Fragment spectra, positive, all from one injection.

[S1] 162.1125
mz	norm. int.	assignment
60.0812	0.18	C3H10N+
61.0846	0.01
85.0285	0.06	C4H5O2+
102.0915	0.06	C5H12NO+
103.0391	0.25	C4H7O3+
104.0424	0.01
162.1125	1.00	C7H16NO3+ (precursor)
Result: The ion is C7H16NO3+. Eluted at 0.3 min.

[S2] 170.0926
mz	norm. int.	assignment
72.0447	0.03	C3H6NO+
72.0811	0.04	C4H10N+
81.0701	0.03	C6H9+
83.0605	0.03	C4H7N2+
85.0761	0.02
89.0711	0.05	C3H9N2O+
89.9399	0.03
95.0604	0.03	C5H7N2+
96.0683	0.38
97.0717	0.02
97.0762	0.12	C5H9N2+
100.1122	0.23
107.0857	0.02
107.9506	0.02
109.0763	0.56	C6H9N2+
110.0796	0.04
111.0443	0.04	C6H7O2+
111.0805	0.02
113.1075	0.05
123.0808	0.03
124.0874	0.18	C6H10N3+
124.1124	0.02
125.0713	0.08	C6H9N2O+
125.0905	0.02
125.1076	0.02
126.0917	0.09
126.1029	0.26	C6H12N3+
126.1280	0.04
127.1062	0.02
128.0708	0.03	C6H10NO2+
130.9668	0.11
142.1468	0.17
148.9772	0.10
152.0707	0.04
153.0660	0.02
170.0926	1.00	C7H12N3O2+ (precursor)
Result: Ion C7H12N3O2+, likely [M+H]+ of C7H11N3O2; structure open. Eluted at 0.6 min.
Possible structures for C7H11N3O2 [M+H]+ (probability): 3-methylhistidine, Cn1cncc1CC(N)C(=O)O, p=30% | 1-Methyl-L-histidine, Cn1cnc(CC(N)C(=O)O)c1, p=28% | none of these, p=42%

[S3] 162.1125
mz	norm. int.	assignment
55.0547	0.01
57.0340	0.01	C3H5O+
60.0812	0.15	C3H10N+
62.9821	0.03
69.0338	0.01	C4H5O+
71.0494	0.01	C4H7O+
73.0286	0.01	C3H5O2+
75.0443	0.01
79.9490	0.01
80.9453	0.04
81.0006	0.02
81.0337	0.01
82.0653	0.01	C5H8N+
83.0128	0.02	C4H3O2+
83.0493	0.03	C5H7O+
84.0808	0.01
84.9597	0.02
85.0285	0.08	C4H5O2+
98.9557	0.01
99.0441	0.02	C5H7O2+
100.0758	0.01
102.0914	0.05	C5H12NO+
103.0391	0.24	C4H7O3+
104.0424	0.01
116.9664	0.05
117.0548	0.05	C5H9O3+
117.9798	0.01
127.0395	0.01
138.9862	0.02
139.0295	0.01
139.9826	0.18
140.9822	0.01
144.0660	0.01
146.0607	0.01
162.1125	1.00	C7H16NO3+ (precursor)
Result: The ion is C7H16NO3+. Eluted at 0.6 min.

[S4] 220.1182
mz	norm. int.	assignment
55.0184	0.02
62.9822	0.04
84.9599	0.09
85.0286	0.05	C4H5O2+
90.9767	0.03
93.0699	0.08	C7H9+
97.0650	0.03
107.0493	0.03
111.0806	0.13	C7H11O+
121.0651	0.11	C8H9O+
125.0600	0.06	C7H9O2+
129.0226	0.03
139.0758	1.00	C8H11O2+
140.0793	0.09
149.0600	0.13	C9H9O2+
150.0636	0.03
157.0858	0.04
163.0342	0.15
167.0705	0.78	C9H11O3+
168.0737	0.11
185.0813	0.46	C9H13O4+
186.0847	0.05
203.0229	0.03
203.0923	0.03
Result: Ion C9H18NO5+, likely [M+NH4]+ of C9H14O5; structure open. Eluted at 0.8 min.
Possible structures for C9H14O5 [M+NH4]+ (probability): 4-oxononanedioic acid, O=C(O)CCCCC(=O)CCC(=O)O, p=8% | 5-oxononanedioic acid, O=C(O)CCCC(=O)CCCC(=O)O, p=5% | none of these, p=87%

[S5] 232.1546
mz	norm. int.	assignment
60.0813	0.10	C3H10N+
71.0495	0.02	C4H7O+
85.0286	1.00	C4H5O2+
86.0319	0.05
144.1023	0.03	C7H14NO2+
173.0813	0.17	C8H13O4+
188.0742	0.02
232.1546	0.41	C11H22NO4+ (precursor)
Result: Lipid CAR 4:0 (C11H21NO4, [M+H]+), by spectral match. (acylcarnitine). Eluted at 0.8 min.

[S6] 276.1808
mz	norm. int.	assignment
60.0812	0.11	C3H10N+
69.0702	0.08	C5H9+
73.0652	0.03
85.0285	1.00	C4H5O2+
86.0318	0.05
90.9766	0.03
103.0390	0.05	C4H7O3+
115.0756	0.11	C6H11O2+
144.1020	0.05	C7H14NO2+
145.0499	0.10	C6H9O4+
147.0766	0.02
199.0970	0.03
217.1071	0.10	C10H17O5+
276.1807	0.68	C13H26NO5+ (precursor)
Result: Level 3: CAR 6:0;O | C13H25NO5 | [M+H]+. Eluted at 0.9 min.

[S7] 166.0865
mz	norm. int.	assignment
84.9598	0.74
102.9704	0.08
103.0543	0.03
107.0493	0.02
116.9664	0.02
120.0810	1.00	C8H10N+
121.0844	0.10
125.9867	0.04
131.0494	0.04
143.9972	0.04
166.0865	0.05	C9H12NO2+ (precursor)
Result: The ion is C9H12NO2+. May be an in-source fragment. Eluted at 0.9 min.

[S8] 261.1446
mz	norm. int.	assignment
84.0445	0.34	C4H6NO+
86.0601	0.03	C4H8NO+
86.0965	1.00	C5H12N+
87.0999	0.05
130.0502	0.16	C5H8NO3+
132.1022	0.74	C6H14NO2+
133.1055	0.04
142.0502	0.03	C6H8NO3+
164.9207	0.03
169.0864	0.02	C9H13O3+
198.1129	0.16	C10H16NO3+
244.1181	0.13	C11H18NO5+
261.1445	0.16	C11H21N2O5+ (precursor)
Result: [M+H]+ of gamma-Glutamylleucine (C11H20N2O5); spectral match. CC(C)CC(NC(=O)CCC(N)C(=O)O)C(=O)O Isomers are not excluded. Compound class: Organic acids and derivatives > Carboxylic acids and derivatives. Eluted at 1.1 min.

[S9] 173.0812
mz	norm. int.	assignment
60.0561	0.10
67.0546	0.32	C5H7+
70.0654	0.12
71.0495	0.16	C4H7O+
72.0811	0.19
79.0545	0.15	C6H7+
81.0700	0.20	C6H9+
85.0649	0.94	C5H9O+
86.0965	0.08
90.9033	0.11
90.9477	0.08
95.0492	0.50	C6H7O+
100.1122	0.28
109.0650	0.46	C7H9O+
111.0443	0.14	C6H7O2+
113.0599	0.60	C6H9O2+
116.0708	0.12
122.0196	0.10
123.0443	1.00	C7H7O2+
124.0478	0.08
127.0757	0.82	C7H11O2+
128.0788	0.09
128.1435	0.09
129.0912	0.23	C7H13O2+
130.9666	0.16
131.9302	0.30
132.0041	0.08
137.0602	0.58	C8H9O2+
141.0548	0.10	C7H9O3+
148.9773	0.13
149.9404	0.24
149.9615	0.14
150.0146	0.11
155.0706	0.14	C8H11O3+
159.0652	0.12	C7H11O4+
173.0813	0.10	C8H13O4+ (precursor)
Result: Formula only (level 4): C8H12O4, [M+H]+. Eluted at 1.2 min.

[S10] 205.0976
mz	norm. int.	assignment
60.0449	0.06
85.0287	0.05
118.0654	0.08	C8H8N+
132.0814	0.04	C9H10N+
144.0812	0.13	C10H10N+
146.0603	0.79	C9H8NO+
147.0636	0.07
159.0917	0.07	C10H11N2+
163.9403	0.02
170.0603	0.03	C11H8NO+
188.0711	1.00	C11H10NO2+
189.0745	0.13
Result: C11H12N2O2, seen as [M+H]+. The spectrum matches Tryptophan, NC(Cc1c[nH]c2ccccc12)C(=O)O (MSI level 2). Ambiguous: O=C(O)CNCc1c[nH]c2ccccc12 fits too. (Organoheterocyclic compounds / Indoles and derivatives). Eluted at 1.2 min.

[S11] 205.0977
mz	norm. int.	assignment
60.0449	0.30
80.9480	0.08
85.0285	0.14
90.9768	0.04
96.8679	0.03
109.0652	0.04
111.0441	0.04
116.0530	0.05
118.0653	0.05	C8H8N+
128.9509	0.07
132.0813	0.05	C9H10N+
144.0811	0.12	C10H10N+
146.0603	0.70	C9H8NO+
147.0637	0.08
158.1106	0.03
159.0916	0.06	C10H11N2+
163.9402	0.04
169.0862	0.04
170.0894	0.04
178.0502	0.07
188.0710	1.00	C11H10NO2+
189.0745	0.11
Result: [M+H]+ of C11H12N2O2. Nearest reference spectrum Tryptophan, NC(Cc1c[nH]c2ccccc12)C(=O)O; the fit is partial, so an isomer is as likely. The isomer O=C(O)CNCc1c[nH]c2ccccc12 fits about as well. Compound class: Indoles and derivatives. Eluted at 1.4 min.

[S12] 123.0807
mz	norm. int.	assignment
51.9868	0.02
55.9349	0.04
56.9653	0.14
67.0546	0.13	C5H7+
70.0129	0.35
78.9717	0.02
79.0181	0.90	C5H3O+
79.0545	0.19	C6H7+
81.0145	0.05
81.0702	0.07	C6H9+
88.0233	0.23
95.0491	0.11	C6H7O+
95.0855	0.14	C7H11+
96.0445	0.12
97.0076	0.05
97.0401	0.02
97.0762	0.03
100.0245	0.12
105.0701	0.05	C8H9+
107.0606	0.03
116.8657	0.03
123.0807	1.00	C8H11O+ (precursor)
Result: The ion is C8H11O+. May be an in-source fragment. Eluted at 1.8 min.

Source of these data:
Species: Homo sapiens
Instrument: Q Exactive
Study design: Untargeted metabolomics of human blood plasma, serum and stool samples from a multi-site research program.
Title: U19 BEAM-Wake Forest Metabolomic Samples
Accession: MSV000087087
